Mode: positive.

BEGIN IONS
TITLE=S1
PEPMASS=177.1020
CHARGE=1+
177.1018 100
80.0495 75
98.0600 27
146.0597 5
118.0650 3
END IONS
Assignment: Level 2: cotinine | C10H12N2O | [M+H]+ | CN1C(=O)CCC1c1cccnc1 No standard was run, so an isomer is possible. Belongs to Organoheterocyclic compounds / Pyridines and derivatives. RT = 44 s.
Assigned peaks: m/z 80.0495 C5H6N+ (piece *c1cccnc1); m/z 98.0600 C5H8NO+ (piece *C1CCC(=O)N1C); m/z 118.0650 C8H8N+ loss of C2H5NO; m/z 146.0597 C9H8NO+ loss of CH5N; m/z 177.1018 precursor

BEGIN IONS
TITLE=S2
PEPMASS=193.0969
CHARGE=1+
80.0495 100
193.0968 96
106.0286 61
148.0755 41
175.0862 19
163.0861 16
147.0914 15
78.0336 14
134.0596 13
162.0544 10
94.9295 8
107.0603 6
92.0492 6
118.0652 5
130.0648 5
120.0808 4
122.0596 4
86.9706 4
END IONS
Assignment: Likely formula C10H12N2O2 ([M+H]+, ion C10H13N2O2+). RT = 45 s.
Possible structures for C10H12N2O2 [M+H]+ (probability): 0.20 3-(4-Formylaminobutyryl)pyridine, O=CNCCCC(=O)c1cccnc1; 0.03 5'-hydroxycotinine, CN1C(=O)CCC1(O)c1cccnc1; 0.77 something else
Assigned peaks: m/z 78.0336 C5H4N+; m/z 80.0495 C5H6N+; m/z 92.0492 C6H6N+; m/z 106.0286 C6H4NO+ loss of C4H9NO; m/z 107.0603 C6H7N2+ loss of C4H6O2; m/z 118.0652 C8H8N+ loss of C2H5NO2; m/z 120.0808 C8H10N+ loss of C2H3NO2; m/z 122.0596 C7H8NO+ loss of C3H5NO; m/z 130.0648 C9H8N+ loss of CH5NO2; m/z 134.0596 C8H8NO+ loss of C2H5NO; m/z 147.0914 C9H11N2+ loss of CH2O2; m/z 148.0755 C9H10NO+ loss of CH3NO; m/z 162.0544 C9H8NO2+ loss of CH5N; m/z 163.0861 C9H11N2O+ loss of CH2O; m/z 175.0862 C10H11N2O+ loss of H2O; m/z 193.0968 precursor

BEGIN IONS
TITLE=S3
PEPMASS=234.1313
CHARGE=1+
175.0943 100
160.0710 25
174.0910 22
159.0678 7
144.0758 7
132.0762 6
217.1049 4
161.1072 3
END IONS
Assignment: Unknown. RT = 47 s

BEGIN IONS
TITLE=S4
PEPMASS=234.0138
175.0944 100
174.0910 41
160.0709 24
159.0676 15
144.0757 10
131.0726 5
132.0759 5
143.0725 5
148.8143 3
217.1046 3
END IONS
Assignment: Unknown. RT = 51 s

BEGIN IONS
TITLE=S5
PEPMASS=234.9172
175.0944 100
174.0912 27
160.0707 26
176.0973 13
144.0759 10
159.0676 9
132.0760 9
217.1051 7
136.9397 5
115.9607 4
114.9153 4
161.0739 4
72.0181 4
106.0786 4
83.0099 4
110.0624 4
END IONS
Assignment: No annotation. RT = 56 s

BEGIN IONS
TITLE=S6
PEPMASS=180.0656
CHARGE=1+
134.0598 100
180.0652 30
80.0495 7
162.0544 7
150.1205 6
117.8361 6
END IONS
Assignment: Likely formula C9H9NO3 ([M+H]+, ion C9H10NO3+). RT = 63 s.
Possible structures for C9H9NO3 [M+H]+ (probability): 0.41 O=C(O)CCC(=O)c1cccnc1; 0.59 something else
Assigned peaks: m/z 80.0495 C5H6N+; m/z 134.0598 C8H8NO+ loss of CH2O2; m/z 162.0544 C9H8NO2+ loss of H2O; m/z 180.0652 precursor

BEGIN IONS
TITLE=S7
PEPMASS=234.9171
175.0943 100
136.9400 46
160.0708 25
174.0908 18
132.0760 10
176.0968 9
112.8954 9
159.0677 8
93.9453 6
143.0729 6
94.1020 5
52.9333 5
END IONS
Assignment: No confident match or formula. RT = 63 s

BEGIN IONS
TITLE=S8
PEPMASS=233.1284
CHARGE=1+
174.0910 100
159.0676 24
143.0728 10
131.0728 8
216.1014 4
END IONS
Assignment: Neutral formula C13H16N2O2 ([M+H]+); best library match Melatonin, SMILES c1(CCNC(C)=O)c[nH]c2ccc(OC)cc12. Alternative with the same formula: Aminoglutethimide (CCC1(c2ccc(N)cc2)CCC(=O)NC1=O). (Indoles and derivatives). RT = 77 s.
Assigned peaks: m/z 143.0728 C10H9N+•; m/z 159.0676 C10H9NO+•; m/z 174.0910 C11H12NO+ loss of C2H5NO; m/z 216.1014 C13H14NO2+ loss of NH3

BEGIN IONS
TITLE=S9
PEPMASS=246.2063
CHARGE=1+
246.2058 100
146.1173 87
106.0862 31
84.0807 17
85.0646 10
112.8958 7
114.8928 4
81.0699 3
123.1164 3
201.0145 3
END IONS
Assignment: Likely formula C13H27NO3 ([M+H]+, ion C13H28NO3+). RT = 80 s.
Possible structures for C13H27NO3 [M+H]+ (probability): 0.17 CC1(C)CC(O)CC(C)(C)N1CCOCCO (in silico); 0.09 CC(C)(O)CON1C(C)(C)CC(O)CC1(C)C; 0.74 something else
Assigned peaks: m/z 84.0807 C5H10N+; m/z 85.0646 C5H9O+; m/z 106.0862 C4H12NO2+; m/z 146.1173 C7H16NO2+; m/z 246.2058 precursor

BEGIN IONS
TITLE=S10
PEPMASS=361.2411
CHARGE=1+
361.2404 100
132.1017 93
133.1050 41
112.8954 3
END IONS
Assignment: Unassigned. RT = 92 s

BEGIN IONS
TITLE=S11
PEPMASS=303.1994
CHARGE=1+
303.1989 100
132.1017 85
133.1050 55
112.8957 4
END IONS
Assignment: Not annotated. RT = 104 s

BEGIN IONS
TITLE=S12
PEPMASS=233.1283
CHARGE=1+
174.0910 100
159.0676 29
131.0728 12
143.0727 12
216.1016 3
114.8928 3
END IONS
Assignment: Melatonin, C13H16N2O2, [M+H]+, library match (level 2). SMILES COc1ccc2[nH]cc(CCNC(C)=O)c2c1 Alternative with the same formula: Aminoglutethimide (CCC1(c2ccc(N)cc2)CCC(=O)NC1=O). (Organoheterocyclic compounds > Indoles and derivatives). RT = 121 s.
Assigned peaks: m/z 131.0728 C9H9N+•; m/z 143.0727 C10H9N+•; m/z 159.0676 C10H9NO+•; m/z 174.0910 C11H12NO+ loss of C2H5NO; m/z 216.1016 C13H14NO2+ loss of NH3

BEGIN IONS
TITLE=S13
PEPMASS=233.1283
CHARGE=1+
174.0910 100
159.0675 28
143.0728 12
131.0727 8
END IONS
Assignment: C13H16N2O2, seen as [M+H]+. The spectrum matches Melatonin, COc1ccc2[nH]cc(CCNC(C)=O)c2c1 (MSI level 2). RT = 147 s.
Assigned peaks: m/z 143.0728 C10H9N+•; m/z 159.0675 C10H9NO+•; m/z 174.0910 C11H12NO+ (piece *CCc1c[nH]c2ccc(OC)cc12)

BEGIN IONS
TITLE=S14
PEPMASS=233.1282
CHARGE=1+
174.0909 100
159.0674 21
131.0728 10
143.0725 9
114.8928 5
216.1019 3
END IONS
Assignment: Neutral formula C13H16N2O2 ([M+H]+); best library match Melatonin, SMILES COc1ccc2[nH]cc(CCNC(C)=O)c2c1. Could also be Aminoglutethimide (CCC1(c2ccc(N)cc2)CCC(=O)NC1=O). Class: Organoheterocyclic compounds / Indoles and derivatives. RT = 163 s.
Assigned peaks: m/z 131.0728 C9H9N+•; m/z 159.0674 C10H9NO+•; m/z 174.0909 C11H12NO+ loss of C2H5NO; m/z 216.1019 C13H14NO2+ loss of NH3

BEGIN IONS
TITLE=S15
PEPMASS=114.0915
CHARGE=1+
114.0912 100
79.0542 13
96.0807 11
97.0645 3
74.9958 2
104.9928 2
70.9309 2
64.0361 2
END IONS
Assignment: The ion is C6H12NO+. RT = 210 s.
Assigned peaks: m/z 79.0542 C6H7+ loss of H2O + NH3; m/z 96.0807 C6H10N+ loss of H2O; m/z 97.0645 C6H9O+ loss of NH3; m/z 114.0912 precursor

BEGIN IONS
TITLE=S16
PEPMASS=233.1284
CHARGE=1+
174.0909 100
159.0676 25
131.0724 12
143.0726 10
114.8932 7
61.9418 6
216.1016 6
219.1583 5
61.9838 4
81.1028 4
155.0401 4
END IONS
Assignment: [M+H]+, C13H16N2O2, COc1ccc2[nH]cc(CCNC(C)=O)c2c1, Melatonin [level 2] The spectrum does not separate it from Aminoglutethimide (CCC1(c2ccc(N)cc2)CCC(=O)NC1=O). Belongs to Indoles and derivatives. RT = 211 s.
Assigned peaks: m/z 131.0724 C9H9N+•; m/z 159.0676 C10H9NO+•; m/z 174.0909 C11H12NO+ loss of C2H5NO; m/z 216.1016 C13H14NO2+ loss of NH3

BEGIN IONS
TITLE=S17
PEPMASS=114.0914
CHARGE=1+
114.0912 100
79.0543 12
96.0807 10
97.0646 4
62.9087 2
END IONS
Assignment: Likely formula C6H11NO ([M+H]+, ion C6H12NO+). RT = 230 s.
Possible structures for C6H11NO [M+H]+ (probability): 0.48 Caprolactam, OC1=NCCCCC1; 0.18 Cyclohexanone oxime, ON=C1CCCCC1; 0.34 something else
Assigned peaks: m/z 79.0543 C6H7+ loss of H2O + NH3; m/z 96.0807 C6H10N+ loss of H2O; m/z 97.0646 C6H9O+ loss of NH3; m/z 114.0912 precursor

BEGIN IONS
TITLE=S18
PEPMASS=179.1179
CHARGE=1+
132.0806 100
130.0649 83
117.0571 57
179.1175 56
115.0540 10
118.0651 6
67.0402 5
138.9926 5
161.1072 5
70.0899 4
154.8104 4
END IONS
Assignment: The ion is C10H15N2O+. RT = 278 s.
Assigned peaks: m/z 115.0540 C9H7+ loss of CH8N2O; m/z 117.0571 C8H7N+•; m/z 118.0651 C8H8N+ loss of C2H7NO; m/z 130.0649 C9H8N+ loss of CH7NO; m/z 132.0806 C9H10N+ loss of CH5NO; m/z 161.1072 C10H13N2+ loss of H2O; m/z 179.1175 precursor

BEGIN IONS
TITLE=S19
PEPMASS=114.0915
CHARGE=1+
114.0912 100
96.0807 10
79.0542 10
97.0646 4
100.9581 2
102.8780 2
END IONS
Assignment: The ion is C6H12NO+. RT = 283 s.
Assigned peaks: m/z 79.0542 C6H7+ loss of H2O + NH3; m/z 96.0807 C6H10N+ loss of H2O; m/z 97.0646 C6H9O+ loss of NH3; m/z 114.0912 precursor

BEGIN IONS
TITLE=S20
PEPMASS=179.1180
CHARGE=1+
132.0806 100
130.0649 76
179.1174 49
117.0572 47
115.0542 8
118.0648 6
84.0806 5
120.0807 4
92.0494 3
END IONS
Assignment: The ion is C10H15N2O+. Class: Pyridines and derivatives. RT = 283 s.
Assigned peaks: m/z 84.0806 C5H10N+ loss of C5H5NO; m/z 115.0542 C9H7+ loss of CH8N2O; m/z 117.0572 C8H7N+•; m/z 118.0648 C8H8N+ loss of C2H7NO; m/z 130.0649 C9H8N+ loss of CH7NO; m/z 132.0806 C9H10N+ loss of CH5NO; m/z 179.1174 precursor

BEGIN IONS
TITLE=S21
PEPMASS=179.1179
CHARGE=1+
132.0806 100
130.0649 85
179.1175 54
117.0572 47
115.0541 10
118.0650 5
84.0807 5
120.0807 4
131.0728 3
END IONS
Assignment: The ion is C10H15N2O+. RT = 290 s.
Assigned peaks: m/z 84.0807 C5H10N+ loss of C5H5NO; m/z 115.0541 C9H7+ loss of CH8N2O; m/z 117.0572 C8H7N+•; m/z 118.0650 C8H8N+ loss of C2H7NO; m/z 120.0807 C8H10N+ loss of C2H5NO; m/z 130.0649 C9H8N+ loss of CH7NO; m/z 132.0806 C9H10N+ loss of CH5NO; m/z 179.1175 precursor

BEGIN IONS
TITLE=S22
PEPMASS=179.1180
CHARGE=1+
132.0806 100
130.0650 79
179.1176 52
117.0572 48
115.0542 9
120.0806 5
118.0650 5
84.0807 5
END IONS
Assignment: The ion is C10H15N2O+. Class: Pyridines and derivatives. RT = 300 s.
Assigned peaks: m/z 84.0807 C5H10N+ loss of C5H5NO; m/z 115.0542 C9H7+ loss of CH8N2O; m/z 117.0572 C8H7N+•; m/z 118.0650 C8H8N+ loss of C2H7NO; m/z 120.0806 C8H10N+ loss of C2H5NO; m/z 130.0650 C9H8N+ loss of CH7NO; m/z 132.0806 C9H10N+ loss of CH5NO; m/z 179.1176 precursor

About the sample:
MS platform: Thermo Fusion
Run details: material: metabolite standards; run type: standard; method: positive ion mode
Title: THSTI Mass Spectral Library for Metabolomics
Tags: metabolomics, standards
Repository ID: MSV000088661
